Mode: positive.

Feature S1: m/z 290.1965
m/z 85.029=100[C4H5O2+]  290.197=50[precursor]  169.086=29  145.050=24[C6H9O4+ (C8H19NO lost)]  224.030=22  60.081=10[C3H10N+]  127.076=9[C7H11O2+ (C7H17NO3 lost)]  87.080=9[C5H11O+]  123.080=9[C8H11O+ (C6H17NO4 lost)]  109.065=7[C7H9O+ (C7H19NO4 lost)]  111.044=6[C6H7O2+ (C8H21NO3 lost)]  144.811=6  89.042=6  152.176=6  260.989=6  95.049=6[C6H7O+ (C8H21NO4 lost)]  105.033=5[C7H5O+ (C7H23NO4 lost)]  123.117=5[C9H15+ (C5H13NO5 lost)]  67.055=5[C5H7+]  133.073=5  99.044=5[C5H7O2+ (C9H21NO3 lost)]  53.939=5.
Annotation?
Level 3: CAR 7:0;O | C14H27NO5 | [M+H]+. Eluted at 70 s.

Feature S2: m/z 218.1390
m/z 76.040=100[C2H6NO2+ (C8H14O2 lost)]  125.096=44[C8H13O+ (C2H7NO3 lost)]  97.101=42[C7H13+ (C3H7NO4 lost)]  200.128=28[C10H18NO3+ (H2O lost)]  107.086=15[C8H11+ (C2H9NO4 lost)]  159.065=15  155.070=13  55.055=13[C4H7+ (C6H13NO4 lost)]  81.070=10[C6H9+ (C4H11NO4 lost)]  79.055=10[C6H7+ (C4H13NO4 lost)]  95.086=9[C7H11+ (C3H9NO4 lost)]  111.044=9  155.107=8  83.086=8[C6H11+ (C4H9NO4 lost)]  67.055=8[C5H7+ (C5H13NO4 lost)]  97.065=8[C6H9O+ (C4H11NO3 lost)]  57.034=8[C3H5O+ (C7H15NO3 lost)]  173.081=7  83.049=7[C5H7O+ (C5H13NO3 lost)]  218.139=6[precursor]  137.096=6  154.123=6[C9H16NO+ (CH2O2 + H2O lost)].
What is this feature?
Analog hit: 3-hydroxynonanoyl glycine | CCCCCCC(O)CC(=O)NCC(=O)O | [M+H]+ | delta -14.0157 | -CH2. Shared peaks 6, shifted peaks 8. Likely C10H19NO4, observed as [M+H]+. The link is tentative. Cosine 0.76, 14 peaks. Eluted at 74 s.

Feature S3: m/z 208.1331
m/z 208.134=100[precursor]  131.049=38[C9H7O+ (C3H11NO lost)]  149.060=19[C9H9O2+ (C3H9N lost)]  60.081=17[C3H10N+ (C9H8O2 lost)]  129.018=13  190.087=12  103.054=12[C8H7+ (C4H11NO2 lost)]  107.049=10[C7H7O+ (C5H11NO lost)]  147.029=9  127.039=9  59.050=8[C3H7O+ (C9H11NO lost)]  107.086=8[C8H11+ (C4H7NO2 lost)]  87.044=7[C4H7O2+ (C8H11N lost)]  149.096=7[C10H13O+ (C2H5NO lost)]  86.119=6  78.081=6  99.044=6[C5H7O2+ (C7H11N lost)]  59.995=5  91.010=5.
What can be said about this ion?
Composition C12H18NO2+; not identified further. Eluted at 35 s.
Candidates for C12H17NO2 [M+H]+, with the chance of each: Phenylalanine betaine, C[N+](C)(C)C(Cc1ccccc1)C(=O)[O-] (19%) | other (81%)

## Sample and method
Organism or sample type: Homo sapiens
Acquired on: Q Exactive
This injection: material: human milk
